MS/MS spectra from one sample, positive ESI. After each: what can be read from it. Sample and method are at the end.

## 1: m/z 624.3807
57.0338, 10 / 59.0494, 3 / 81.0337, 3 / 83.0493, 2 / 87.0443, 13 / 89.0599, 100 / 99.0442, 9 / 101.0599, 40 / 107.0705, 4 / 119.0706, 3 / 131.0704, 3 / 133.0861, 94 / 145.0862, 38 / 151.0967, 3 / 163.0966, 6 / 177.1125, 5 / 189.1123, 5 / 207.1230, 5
Ion C26H58NO15+, likely [M+NH4]+ of C26H54O15; structure open. Estimated probability 0.96. tR 12.2 min.
Fragment ions: 57.0338 C3H5O+ | 87.0443 C4H7O2+ | 89.0599 C4H9O2+ | 99.0442 C5H7O2+ | 101.0599 C5H9O2+ | 107.0705 C4H11O3+ | 133.0861 C6H13O3+ | 145.0862 C7H13O3+ | 163.0966 C7H15O4+ | 177.1125 C8H17O4+ | 189.1123 C9H17O4+ | 207.1230 C9H19O5+

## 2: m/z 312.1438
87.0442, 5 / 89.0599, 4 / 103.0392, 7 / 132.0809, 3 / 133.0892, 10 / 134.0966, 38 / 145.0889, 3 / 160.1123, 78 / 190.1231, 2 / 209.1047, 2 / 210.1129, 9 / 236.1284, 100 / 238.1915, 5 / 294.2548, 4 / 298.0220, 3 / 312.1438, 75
Ion C15H22NO6+, likely [M+H]+ of C15H21NO6; structure open. Estimated probability 0.93. tR 12.2 min.
Structure candidates for C15H21NO6 [M+H]+, most likely first: Cc1cccc(N(CCOCC(=O)O)CCOCC(=O)O)c1 (in silico) 0.06 | Cc1ccc(N(CCOCC(=O)O)CCOCC(=O)O)cc1 (in silico) 0.03 | COC(=O)OCCN(CCOC(=O)OC)c1cccc(C)c1 0.03 | not listed 0.88
Fragment ions: 87.0442 C4H7O2+ | 89.0599 C4H9O2+ | 103.0392 C4H7O3+ | 133.0892 C9H11N+• | 134.0966 C9H12N+ | 160.1123 C11H14N+ | 210.1129 C11H16NO3+ | 236.1284 C13H18NO3+ | 312.1438 C15H22NO6+ (precursor)

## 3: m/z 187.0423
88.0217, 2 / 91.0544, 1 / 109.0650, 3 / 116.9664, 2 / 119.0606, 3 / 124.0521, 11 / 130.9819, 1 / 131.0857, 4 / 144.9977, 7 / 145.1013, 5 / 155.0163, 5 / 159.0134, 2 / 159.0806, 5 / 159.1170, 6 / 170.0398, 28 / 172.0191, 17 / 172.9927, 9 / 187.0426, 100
Ion C8H11O3S+, likely [M+H]+ of C8H10O3S; structure open. Class: Phenols. Estimated probability 0.95. tR 12.2 min.
Structure candidates for C8H10O3S [M+H]+, most likely first: COc1cc([S+](C)[O-])ccc1O (in silico) 0.16 | not listed 0.84
Fragment ions: 91.0544 C7H7+ | 109.0650 C7H9O+ | 124.0521 C7H8O2+• | 155.0163 C7H7O2S+ | 170.0398 C8H10O2S+• | 172.0191 C7H8O3S+• | 187.0426 C8H11O3S+ (precursor)

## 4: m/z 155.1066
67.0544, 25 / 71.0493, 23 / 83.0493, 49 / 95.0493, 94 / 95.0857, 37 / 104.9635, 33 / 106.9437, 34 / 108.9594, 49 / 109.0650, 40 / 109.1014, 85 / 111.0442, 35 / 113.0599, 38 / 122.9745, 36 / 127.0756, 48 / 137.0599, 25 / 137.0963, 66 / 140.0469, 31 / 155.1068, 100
Composition C9H15O2+; not identified further. Estimated probability 1.00. tR 12.3 min.
Fragment ions: 67.0544 C5H7+ | 71.0493 C4H7O+ | 83.0493 C5H7O+ | 95.0493 C6H7O+ | 95.0857 C7H11+ | 109.0650 C7H9O+ | 109.1014 C8H13+ | 111.0442 C6H7O2+ | 113.0599 C6H9O2+ | 127.0756 C7H11O2+ | 137.0963 C9H13O+ | 155.1068 C9H15O2+ (precursor)

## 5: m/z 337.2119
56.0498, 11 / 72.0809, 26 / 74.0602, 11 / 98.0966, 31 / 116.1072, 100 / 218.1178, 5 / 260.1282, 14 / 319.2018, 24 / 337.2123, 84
Acebutolol, C18H28N2O4, [M+H]+, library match (level 2). SMILES C(Oc1ccc(NC(=O)CCC)cc1C(C)=O)C(O)CNC(C)C A positional isomer or stereoisomer could give the same spectrum. tR 12.3 min.
Fragment ions: 56.0498 C3H6N+ | 72.0809 C4H10N+ from *CNC(C)C | 74.0602 C3H8NO+ | 98.0966 C6H12N+ | 116.1072 C6H14NO+ from *CC(O)CNC(C)C | 218.1178 C13H16NO2+ | 260.1282 C15H18NO3+ | 319.2018 C18H27N2O3+ | 337.2123 C18H29N2O4+ (precursor)

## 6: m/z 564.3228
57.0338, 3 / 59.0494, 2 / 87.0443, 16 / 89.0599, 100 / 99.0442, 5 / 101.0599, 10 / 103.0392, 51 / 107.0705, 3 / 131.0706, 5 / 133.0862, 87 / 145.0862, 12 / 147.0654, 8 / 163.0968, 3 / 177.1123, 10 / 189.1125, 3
Ion C23H50NO14+, likely [M+NH4]+ of C23H46O14; structure open. Class: Glycerolipids. Estimated probability 0.99. tR 12.3 min.
Fragment ions: 87.0443 C4H7O2+ | 89.0599 C4H9O2+ | 99.0442 C5H7O2+ | 101.0599 C5H9O2+ | 103.0392 C4H7O3+ | 131.0706 C6H11O3+ | 133.0862 C6H13O3+ | 145.0862 C7H13O3+ | 147.0654 C6H11O4+ | 177.1123 C8H17O4+

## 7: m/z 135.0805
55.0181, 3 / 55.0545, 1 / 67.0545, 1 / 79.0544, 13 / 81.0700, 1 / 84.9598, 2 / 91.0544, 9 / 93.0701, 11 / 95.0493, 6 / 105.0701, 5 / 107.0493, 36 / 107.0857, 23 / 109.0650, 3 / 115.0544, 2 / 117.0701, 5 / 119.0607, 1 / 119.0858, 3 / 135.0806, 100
Composition C9H11O+; not identified further. Estimated probability 1.00. tR 12.4 min.
Fragment ions: 55.0181 C3H3O+ | 67.0545 C5H7+ | 79.0544 C6H7+ | 91.0544 C7H7+ | 93.0701 C7H9+ | 95.0493 C6H7O+ | 105.0701 C8H9+ | 107.0493 C7H7O+ | 107.0857 C8H11+ | 109.0650 C7H9O+ | 117.0701 C9H9+ | 135.0806 C9H11O+ (precursor)

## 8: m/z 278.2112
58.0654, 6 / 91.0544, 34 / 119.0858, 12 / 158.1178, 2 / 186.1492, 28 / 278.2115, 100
Composition C17H28NO2+; not identified further. Estimated probability 0.99. tR 12.4 min.
Structure candidates for C17H28NO2 [M]+, most likely first: C[N+](C)(CCCCCCCC(=O)O)Cc1ccccc1 (in silico) 0.17 | not listed 0.83
Fragment ions: 58.0654 C3H8N+ | 91.0544 C7H7+ | 119.0858 C9H11+ | 158.1178 C8H16NO2+ | 186.1492 C10H20NO2+ | 278.2115 C17H28NO2+ (precursor)

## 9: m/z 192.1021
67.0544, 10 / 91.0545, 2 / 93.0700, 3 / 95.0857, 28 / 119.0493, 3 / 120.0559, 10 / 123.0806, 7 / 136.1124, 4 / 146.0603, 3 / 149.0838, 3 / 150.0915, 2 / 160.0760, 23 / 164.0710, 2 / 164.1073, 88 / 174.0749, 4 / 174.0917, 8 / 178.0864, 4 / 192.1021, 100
Composition C11H14NO2+; not identified further. Estimated probability 0.98. tR 12.4 min.
Fragment ions: 67.0544 C5H7+ | 95.0857 C7H11+ | 123.0806 C8H11O+ | 136.1124 C9H14N+ | 160.0760 C10H10NO+ | 164.1073 C10H14NO+ | 174.0917 C11H12NO+ | 178.0864 C10H12NO2+ | 192.1021 C11H14NO2+ (precursor)

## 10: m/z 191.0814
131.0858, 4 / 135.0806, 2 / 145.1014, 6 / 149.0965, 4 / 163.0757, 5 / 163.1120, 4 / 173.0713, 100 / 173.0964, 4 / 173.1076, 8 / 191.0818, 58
Ion C10H11N2O2+, likely [M+H]+ of C10H10N2O2; structure open. Estimated probability 0.90. tR 12.5 min.
Structure candidates for C10H10N2O2 [M+H]+, most likely first: 2-[(1S)-1-hydroxyethyl]-1H-quinazolin-4-one, CC(O)c1nc(O)c2ccccc2n1 0.12 | O=c1[nH]c2cccc3c2n1CCC3O 0.06 | 2-hydroxy-2,3-dihydro-1H-pyrazolo[1,2-a]indazol-5-one, O=c1c2ccccc2n2n1CC(O)C2 0.04 | not listed 0.78
Fragment ions: 173.0713 C10H9N2O+ | 191.0818 C10H11N2O2+ (precursor)

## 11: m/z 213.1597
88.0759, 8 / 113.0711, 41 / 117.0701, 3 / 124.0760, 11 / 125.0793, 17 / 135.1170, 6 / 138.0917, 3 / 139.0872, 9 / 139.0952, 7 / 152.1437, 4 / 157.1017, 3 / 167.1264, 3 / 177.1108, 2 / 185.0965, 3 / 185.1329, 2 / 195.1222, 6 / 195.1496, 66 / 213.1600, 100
Composition C11H21N2O2+; not identified further. Estimated probability 1.00. tR 12.5 min.
Fragment ions: 88.0759 C4H10NO+ | 113.0711 C5H9N2O+ | 117.0701 C9H9+ | 124.0760 C7H10NO+ | 135.1170 C10H15+ | 138.0917 C8H12NO+ | 139.0872 C7H11N2O+ | 152.1437 C10H18N+ | 195.1496 C11H19N2O+ | 213.1600 C11H21N2O2+ (precursor)

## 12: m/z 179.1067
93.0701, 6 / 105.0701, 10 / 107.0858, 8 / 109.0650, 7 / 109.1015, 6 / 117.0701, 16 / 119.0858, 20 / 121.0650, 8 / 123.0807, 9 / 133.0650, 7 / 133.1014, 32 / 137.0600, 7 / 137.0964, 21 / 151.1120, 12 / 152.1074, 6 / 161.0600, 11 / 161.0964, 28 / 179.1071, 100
Composition C11H15O2+; not identified further. Estimated probability 1.00. tR 12.5 min.
Fragment ions: 93.0701 C7H9+ | 105.0701 C8H9+ | 107.0858 C8H11+ | 109.0650 C7H9O+ | 109.1015 C8H13+ | 117.0701 C9H9+ | 119.0858 C9H11+ | 121.0650 C8H9O+ | 123.0807 C8H11O+ | 133.0650 C9H9O+ | 133.1014 C10H13+ | 137.0600 C8H9O2+ | 137.0964 C9H13O+ | 151.1120 C10H15O+ | 161.0964 C11H13O+ | 179.1071 C11H15O2+ (precursor)

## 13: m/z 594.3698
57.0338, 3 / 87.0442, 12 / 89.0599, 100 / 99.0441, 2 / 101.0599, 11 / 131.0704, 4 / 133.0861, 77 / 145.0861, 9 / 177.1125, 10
Ion C25H56NO14+, likely [M+NH4]+ of C25H52O14; structure open. Class: Glycerolipids. Estimated probability 0.97. tR 12.5 min.
Structure candidates for C25H52O14 [M+NH4]+, most likely first: OCCOCCOCCOCCOCCOCCOCC(O)COCCOCCOCCOCCOCCO (in silico) 0.07 | OCCOCCOCCOCCOCCOCCOCCOCCOCCOCCOCCOCC(O)CO (in silico) 0.05 | COC(O)COCCOCCOCCOCCOCCOCCOCCOCCOCCOCCOCCO 0.04 | OCCOCCOCCOCCOCCOCCOCCOCC(O)COCCOCCOCCOCCO (in silico) 0.03 | not listed 0.81
Fragment ions: 87.0442 C4H7O2+ | 89.0599 C4H9O2+ | 101.0599 C5H9O2+ | 133.0861 C6H13O3+ | 145.0861 C7H13O3+ | 177.1125 C8H17O4+

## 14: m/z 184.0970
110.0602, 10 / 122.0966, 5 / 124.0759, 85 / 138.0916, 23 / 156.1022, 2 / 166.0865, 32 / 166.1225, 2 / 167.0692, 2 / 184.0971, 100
Ion C9H14NO3+, likely [M+H]+ of C9H13NO3; structure open. Estimated probability 0.91. tR 12.5 min.
Structure candidates for C9H13NO3 [M+H]+, most likely first: CC1(C)OC(=O)C2C(=O)NCCC21 0.07 | O=C(O)CC12CCCN1C(=O)CC2 (in silico) 0.04 | not listed 0.89
Fragment ions: 110.0602 C6H8NO+ | 122.0966 C8H12N+ | 124.0759 C7H10NO+ | 138.0916 C8H12NO+ | 166.0865 C9H12NO2+ | 184.0971 C9H14NO3+ (precursor)

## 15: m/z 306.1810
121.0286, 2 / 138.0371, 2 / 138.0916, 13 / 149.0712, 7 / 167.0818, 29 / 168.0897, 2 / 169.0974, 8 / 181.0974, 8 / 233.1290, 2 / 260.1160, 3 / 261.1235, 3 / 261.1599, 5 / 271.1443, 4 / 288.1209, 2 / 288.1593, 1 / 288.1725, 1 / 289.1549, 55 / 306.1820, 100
Ion formula probably C16H24N3O3+. Estimated probability 0.86. tR 12.6 min.
Fragment ions: 138.0916 C8H12NO+ | 149.0712 C8H9N2O+ | 167.0818 C8H11N2O2+ | 169.0974 C8H13N2O2+ | 181.0974 C9H13N2O2+ | 261.1235 C14H17N2O3+ | 261.1599 C15H21N2O2+ | 271.1443 C16H19N2O2+ | 289.1549 C16H21N2O3+ | 306.1820 C16H24N3O3+ (precursor)

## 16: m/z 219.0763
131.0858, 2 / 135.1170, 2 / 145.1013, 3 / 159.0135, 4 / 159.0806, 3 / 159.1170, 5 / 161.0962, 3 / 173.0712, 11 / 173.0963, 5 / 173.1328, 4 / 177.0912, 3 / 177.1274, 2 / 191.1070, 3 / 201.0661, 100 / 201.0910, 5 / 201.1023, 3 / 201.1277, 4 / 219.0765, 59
Ion C11H11N2O3+, likely [M+H]+ of C11H10N2O3; structure open. Estimated probability 0.98. tR 12.6 min.
Fragment ions: 173.0712 C10H9N2O+ | 201.0661 C11H9N2O2+ | 219.0765 C11H11N2O3+ (precursor)

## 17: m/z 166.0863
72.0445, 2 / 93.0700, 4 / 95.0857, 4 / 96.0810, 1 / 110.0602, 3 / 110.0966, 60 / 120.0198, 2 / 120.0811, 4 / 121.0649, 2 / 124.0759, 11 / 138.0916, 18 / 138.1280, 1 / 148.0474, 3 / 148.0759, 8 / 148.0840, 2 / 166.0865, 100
Composition C9H12NO2+; not identified further. Estimated probability 0.98. tR 12.6 min.
Fragment ions: 93.0700 C7H9+ | 95.0857 C7H11+ | 110.0602 C6H8NO+ | 110.0966 C7H12N+ | 120.0811 C8H10N+ | 124.0759 C7H10NO+ | 138.0916 C8H12NO+ | 148.0759 C9H10NO+ | 166.0865 C9H12NO2+ (precursor)

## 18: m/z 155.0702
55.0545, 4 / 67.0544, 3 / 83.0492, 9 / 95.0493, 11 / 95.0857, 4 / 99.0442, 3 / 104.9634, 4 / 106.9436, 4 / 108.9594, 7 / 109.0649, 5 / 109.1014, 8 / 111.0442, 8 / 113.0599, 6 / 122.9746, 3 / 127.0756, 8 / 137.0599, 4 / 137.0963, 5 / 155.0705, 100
Composition C8H11O3+; not identified further. Estimated probability 0.99. tR 12.7 min.
Fragment ions: 55.0545 C4H7+ | 67.0544 C5H7+ | 83.0492 C5H7O+ | 95.0493 C6H7O+ | 99.0442 C5H7O2+ | 109.0649 C7H9O+ | 111.0442 C6H7O2+ | 113.0599 C6H9O2+ | 127.0756 C7H11O2+ | 137.0599 C8H9O2+ | 155.0705 C8H11O3+ (precursor)

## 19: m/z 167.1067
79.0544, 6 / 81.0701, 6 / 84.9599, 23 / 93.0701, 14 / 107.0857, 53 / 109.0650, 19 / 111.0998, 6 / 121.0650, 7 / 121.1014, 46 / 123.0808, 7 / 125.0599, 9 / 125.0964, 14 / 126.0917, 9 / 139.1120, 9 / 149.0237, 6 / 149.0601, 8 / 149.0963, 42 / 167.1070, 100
Composition C10H15O2+; not identified further. Estimated probability 1.00. tR 12.7 min.
Fragment ions: 79.0544 C6H7+ | 81.0701 C6H9+ | 93.0701 C7H9+ | 107.0857 C8H11+ | 109.0650 C7H9O+ | 121.0650 C8H9O+ | 121.1014 C9H13+ | 123.0808 C8H11O+ | 125.0599 C7H9O2+ | 125.0964 C8H13O+ | 139.1120 C9H15O+ | 149.0963 C10H13O+ | 167.1070 C10H15O2+ (precursor)

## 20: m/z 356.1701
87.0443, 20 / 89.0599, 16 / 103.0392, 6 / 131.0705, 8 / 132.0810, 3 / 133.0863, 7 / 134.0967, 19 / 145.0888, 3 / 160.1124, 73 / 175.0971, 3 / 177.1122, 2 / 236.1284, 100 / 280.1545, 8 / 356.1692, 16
Composition C17H26NO7+; not identified further. Class: Benzene and substituted derivatives. Estimated probability 0.97. tR 12.7 min.
Fragment ions: 87.0443 C4H7O2+ | 89.0599 C4H9O2+ | 103.0392 C4H7O3+ | 131.0705 C6H11O3+ | 133.0863 C6H13O3+ | 134.0967 C9H12N+ | 160.1124 C11H14N+ | 236.1284 C13H18NO3+ | 280.1545 C15H22NO4+ | 356.1692 C17H26NO7+ (precursor)

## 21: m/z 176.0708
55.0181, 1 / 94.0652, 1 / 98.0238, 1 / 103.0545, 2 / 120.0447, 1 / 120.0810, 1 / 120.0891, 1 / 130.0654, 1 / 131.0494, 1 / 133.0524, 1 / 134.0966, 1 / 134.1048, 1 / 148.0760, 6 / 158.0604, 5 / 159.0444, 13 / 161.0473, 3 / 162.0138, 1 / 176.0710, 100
Composition C10H10NO2+; not identified further. Estimated probability 1.00. tR 12.7 min.
Fragment ions: 55.0181 C3H3O+ | 94.0652 C6H8N+ | 98.0238 C4H4NO2+ | 103.0545 C8H7+ | 120.0447 C7H6NO+ | 120.0810 C8H10N+ | 130.0654 C9H8N+ | 131.0494 C9H7O+ | 133.0524 C8H7NO+• | 148.0760 C9H10NO+ | 158.0604 C10H8NO+ | 159.0444 C10H7O2+ | 176.0710 C10H10NO2+ (precursor)

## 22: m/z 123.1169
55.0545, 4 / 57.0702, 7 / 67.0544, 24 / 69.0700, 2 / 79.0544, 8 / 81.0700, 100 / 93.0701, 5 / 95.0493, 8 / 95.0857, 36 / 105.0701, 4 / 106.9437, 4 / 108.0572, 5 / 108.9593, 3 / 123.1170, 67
Composition C9H15+; not identified further. Estimated probability 1.00. tR 12.7 min.
Fragment ions: 55.0545 C4H7+ | 57.0702 C4H9+ | 67.0544 C5H7+ | 79.0544 C6H7+ | 81.0700 C6H9+ | 93.0701 C7H9+ | 95.0857 C7H11+ | 123.1170 C9H15+ (precursor)

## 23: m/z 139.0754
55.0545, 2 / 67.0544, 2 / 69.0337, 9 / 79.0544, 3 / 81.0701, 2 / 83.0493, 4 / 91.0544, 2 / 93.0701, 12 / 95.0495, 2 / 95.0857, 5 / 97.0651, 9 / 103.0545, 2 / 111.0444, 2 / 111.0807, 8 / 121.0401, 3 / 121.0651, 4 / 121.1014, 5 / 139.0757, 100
Composition C8H11O2+; not identified further. Estimated probability 1.00. tR 12.7 min.
Fragment ions: 55.0545 C4H7+ | 67.0544 C5H7+ | 69.0337 C4H5O+ | 79.0544 C6H7+ | 81.0701 C6H9+ | 83.0493 C5H7O+ | 91.0544 C7H7+ | 93.0701 C7H9+ | 95.0495 C6H7O+ | 95.0857 C7H11+ | 97.0651 C6H9O+ | 103.0545 C8H7+ | 111.0444 C6H7O2+ | 111.0807 C7H11O+ | 121.0651 C8H9O+ | 139.0757 C8H11O2+ (precursor)

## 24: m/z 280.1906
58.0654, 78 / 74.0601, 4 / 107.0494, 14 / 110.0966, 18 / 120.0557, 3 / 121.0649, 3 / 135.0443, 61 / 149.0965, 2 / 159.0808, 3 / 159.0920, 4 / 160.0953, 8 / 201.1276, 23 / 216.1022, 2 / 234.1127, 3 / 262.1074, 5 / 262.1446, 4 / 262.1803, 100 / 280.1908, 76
Neutral formula C16H25NO3 ([M+H]+); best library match Tramadol N-Oxide, SMILES COc1cccc(C2(O)CCCCC2C[N+](C)(C)[O-])c1. tR 12.8 min.
Fragment ions: 58.0654 C3H8N+ dimethyliminium | 74.0601 C3H8NO+ | 110.0966 C7H12N+ | 121.0649 C8H9O+ | 135.0443 C8H7O2+ | 201.1276 C14H17O+ | 262.1803 C16H24NO2+ | 280.1908 C16H26NO3+ (precursor)

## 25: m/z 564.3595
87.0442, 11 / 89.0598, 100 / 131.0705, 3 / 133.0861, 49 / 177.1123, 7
Formula C24H50O13, ion [M+NH4]+. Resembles dodecaethylene glycol (C(COCCOCCOCCOCCOCCOCCOCCOCCO)OCCOCCOCCO) but not peak for peak; possibly an isomer. Class: Organic oxygen compounds / Organooxygen compounds. tR 12.8 min.
Fragment ions: 87.0442 C4H7O2+ | 89.0598 C4H9O2+ | 131.0705 C6H11O3+ | 133.0861 C6H13O3+ | 177.1123 C8H17O4+

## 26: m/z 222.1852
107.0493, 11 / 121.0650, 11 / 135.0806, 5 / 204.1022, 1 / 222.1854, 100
Composition C14H24NO+; not identified further. Class: Benzene and substituted derivatives. Estimated probability 1.00. tR 12.8 min.
Fragment ions: 107.0493 C7H7O+ | 121.0650 C8H9O+ | 135.0806 C9H11O+ | 222.1854 C14H24NO+ (precursor)

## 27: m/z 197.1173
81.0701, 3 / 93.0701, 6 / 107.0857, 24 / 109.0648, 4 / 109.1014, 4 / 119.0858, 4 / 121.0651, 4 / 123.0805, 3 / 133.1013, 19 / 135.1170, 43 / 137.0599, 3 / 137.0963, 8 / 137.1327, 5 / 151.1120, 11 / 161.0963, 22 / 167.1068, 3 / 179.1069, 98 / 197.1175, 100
[M+H]+ of Loliolide (C11H16O3); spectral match. CC12CC(O)CC(C)(C)C1=CC(=O)O2. (Benzofurans). tR 12.8 min.
Fragment ions: 81.0701 C6H9+ | 93.0701 C7H9+ | 107.0857 C8H11+ | 109.0648 C7H9O+ | 109.1014 C8H13+ | 119.0858 C9H11+ | 121.0651 C8H9O+ | 123.0805 C8H11O+ | 133.1013 C10H13+ | 135.1170 C10H15+ | 137.0599 C8H9O2+ | 137.0963 C9H13O+ | 151.1120 C10H15O+ | 161.0963 C11H13O+ | 179.1069 C11H15O2+ | 197.1175 C11H17O3+ (precursor)

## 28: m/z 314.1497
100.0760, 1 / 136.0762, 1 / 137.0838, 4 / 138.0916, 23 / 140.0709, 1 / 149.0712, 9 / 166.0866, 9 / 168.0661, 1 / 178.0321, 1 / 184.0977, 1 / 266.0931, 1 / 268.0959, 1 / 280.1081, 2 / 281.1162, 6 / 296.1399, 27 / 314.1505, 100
Ion C17H20N3O3+, likely [M+H]+ of C17H19N3O3; structure open. Estimated probability 0.95. tR 12.9 min.
Fragment ions: 137.0838 C8H11NO+• | 138.0916 C8H12NO+ | 140.0709 C7H10NO2+ | 149.0712 C8H9N2O+ | 166.0866 C9H12NO2+ | 268.0959 C16H14NO3+ | 280.1081 C16H14N3O2+ | 281.1162 C16H15N3O2+• | 296.1399 C17H18N3O2+ | 314.1505 C17H20N3O3+ (precursor)

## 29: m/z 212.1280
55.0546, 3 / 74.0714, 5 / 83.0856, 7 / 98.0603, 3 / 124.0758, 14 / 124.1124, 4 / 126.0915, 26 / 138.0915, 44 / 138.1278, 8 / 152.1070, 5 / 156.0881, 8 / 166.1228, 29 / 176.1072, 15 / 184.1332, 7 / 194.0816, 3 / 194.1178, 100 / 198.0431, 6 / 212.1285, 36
Composition C11H18NO3+; not identified further. Another ion of the same compound would help confirm this. Estimated probability 0.93. tR 12.9 min.
Fragment ions: 83.0856 C6H11+ | 152.1070 C9H14NO+ | 166.1228 C10H16NO+ | 176.1072 C11H14NO+ | 184.1332 C10H18NO2+ | 194.1178 C11H16NO2+ | 212.1285 C11H18NO3+ (precursor)

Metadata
Acquired on: Q Exactive HF
Preparation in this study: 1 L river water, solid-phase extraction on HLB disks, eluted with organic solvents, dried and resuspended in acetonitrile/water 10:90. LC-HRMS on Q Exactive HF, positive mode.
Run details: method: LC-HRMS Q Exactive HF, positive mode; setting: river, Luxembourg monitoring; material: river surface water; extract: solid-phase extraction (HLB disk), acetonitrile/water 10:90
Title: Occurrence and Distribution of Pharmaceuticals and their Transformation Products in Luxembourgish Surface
